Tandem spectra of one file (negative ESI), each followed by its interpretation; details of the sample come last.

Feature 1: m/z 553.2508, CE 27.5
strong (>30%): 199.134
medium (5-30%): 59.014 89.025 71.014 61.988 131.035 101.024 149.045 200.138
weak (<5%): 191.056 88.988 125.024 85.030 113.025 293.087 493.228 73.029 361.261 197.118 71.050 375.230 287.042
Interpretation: The ion is C24H41O14-.
Annotated peaks: 59.014 C2H3O2-; 71.014 C3H3O2-; 88.988 C2HO4-; 89.025 C3H5O3-; 101.024 C4H5O3-; 125.024 C6H5O3-; 131.035 C5H7O4-; 149.045 C5H9O5-; 191.056 C7H11O6-; 199.134 C11H19O3-

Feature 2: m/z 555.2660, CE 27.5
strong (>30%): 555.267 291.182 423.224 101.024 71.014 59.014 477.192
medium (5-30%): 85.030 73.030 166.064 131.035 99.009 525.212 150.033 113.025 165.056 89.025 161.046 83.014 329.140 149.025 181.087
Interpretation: The ion is C24H43O14-. Likely class: Fatty Acyls.
Annotated peaks: 59.014 C2H3O2-; 71.014 C3H3O2-; 73.030 C3H5O2-; 83.014 C4H3O2-; 85.030 C4H5O2-; 89.025 C3H5O3-; 99.009 C4H3O3-; 101.024 C4H5O3-; 113.025 C5H5O3-; 131.035 C5H7O4-; 149.025 C8H5O3-; 150.033 C8H6O3-•; 161.046 C6H9O5-; 165.056 C9H9O3-; 166.064 C9H10O3-•; 181.087 C10H13O3-; 291.182 C14H27O6-; 423.224 C19H35O10-; 555.267 precursor

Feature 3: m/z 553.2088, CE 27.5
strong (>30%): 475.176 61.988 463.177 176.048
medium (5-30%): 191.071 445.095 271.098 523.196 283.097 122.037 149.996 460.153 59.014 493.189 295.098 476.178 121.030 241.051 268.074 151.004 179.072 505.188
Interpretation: The ion is C30H33O10-.
Annotated peaks: 59.014 C2H3O2-; 121.030 C7H5O2-; 122.037 C7H6O2-•; 176.048 C10H8O3-•; 179.072 C10H11O3-; 191.071 C11H11O3-; 241.051 C14H9O4-; 268.074 C16H12O4-•; 271.098 C16H15O4-; 283.097 C17H15O4-; 295.098 C18H15O4-; 460.153 C27H24O7-•; 463.177 C27H27O7- (C3H6O3 lost); 475.176 C28H27O7- (C2H6O3 lost); 493.189 C28H29O8- (C2H4O2 lost); 505.188 C29H29O8- (CH4O2 lost)

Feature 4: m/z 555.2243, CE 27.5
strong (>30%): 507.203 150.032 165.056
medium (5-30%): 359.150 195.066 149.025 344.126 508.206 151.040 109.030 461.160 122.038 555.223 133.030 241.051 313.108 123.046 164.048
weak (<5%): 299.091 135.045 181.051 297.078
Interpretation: The ion is C30H35O10-.
Annotated peaks: 109.030 C6H5O2-; 123.046 C7H7O2-; 133.030 C8H5O2-; 135.045 C8H7O2-; 149.025 C8H5O3-; 150.032 C8H6O3-•; 151.040 C8H7O3-; 165.056 C9H9O3-; 181.051 C9H9O4-; 195.066 C10H11O4-; 241.051 C14H9O4-; 297.078 C17H13O5-; 313.108 C18H17O5-; 359.150 C20H23O6-; 461.160 C27H25O7- (C3H10O3 lost); 507.203 C29H31O8- (CH4O2 lost); 555.223 precursor

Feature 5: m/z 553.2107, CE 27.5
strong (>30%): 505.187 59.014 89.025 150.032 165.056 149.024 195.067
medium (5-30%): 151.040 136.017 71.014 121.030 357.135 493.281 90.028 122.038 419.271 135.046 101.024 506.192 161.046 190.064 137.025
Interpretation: Ion C30H33O10-, likely [M-H]- of C30H34O10; structure open.
Annotated peaks: 59.014 C2H3O2-; 71.014 C3H3O2-; 89.025 C3H5O3-; 101.024 C4H5O3-; 121.030 C7H5O2-; 122.038 C7H6O2-•; 135.046 C8H7O2-; 136.017 C7H4O3-•; 137.025 C7H5O3-; 149.024 C8H5O3-; 150.032 C8H6O3-•; 151.040 C8H7O3-; 161.046 C6H9O5-; 165.056 C9H9O3-; 190.064 C11H10O3-•; 195.067 C10H11O4-; 357.135 C20H21O6-; 505.187 C29H29O8- (CH4O2 lost)

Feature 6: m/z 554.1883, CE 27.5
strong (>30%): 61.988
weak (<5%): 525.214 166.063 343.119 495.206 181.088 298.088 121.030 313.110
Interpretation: Level 4: C25H32NO13-.

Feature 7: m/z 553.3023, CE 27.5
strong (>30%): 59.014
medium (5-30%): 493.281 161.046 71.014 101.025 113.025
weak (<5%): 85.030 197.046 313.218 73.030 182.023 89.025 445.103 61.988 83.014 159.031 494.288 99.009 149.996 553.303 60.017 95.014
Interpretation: Ion formula probably C29H45O10-.
Annotated peaks: 59.014 C2H3O2-; 71.014 C3H3O2-; 85.030 C4H5O2-; 101.025 C4H5O3-; 113.025 C5H5O3-; 161.046 C6H9O5-; 197.046 C9H9O5-; 313.218 C21H29O2-; 493.281 C27H41O8- (C2H4O2 lost); 553.303 precursor

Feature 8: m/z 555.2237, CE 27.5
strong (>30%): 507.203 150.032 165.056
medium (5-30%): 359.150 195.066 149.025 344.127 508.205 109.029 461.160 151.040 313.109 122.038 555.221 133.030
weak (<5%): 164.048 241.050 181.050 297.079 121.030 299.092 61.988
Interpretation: Ion C30H35O10-, likely [M-H]- of C30H36O10; structure open.
Annotated peaks: 109.029 C6H5O2-; 133.030 C8H5O2-; 149.025 C8H5O3-; 150.032 C8H6O3-•; 151.040 C8H7O3-; 165.056 C9H9O3-; 181.050 C9H9O4-; 195.066 C10H11O4-; 241.050 C14H9O4-; 313.109 C18H17O5-; 344.127 C19H20O6-•; 359.150 C20H23O6-; 461.160 C27H25O7- (C3H10O3 lost); 507.203 C29H31O8- (CH4O2 lost); 555.221 precursor

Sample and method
Organism listed for the study: Schisandra chinensis
Acquired on: Q Exactive
Data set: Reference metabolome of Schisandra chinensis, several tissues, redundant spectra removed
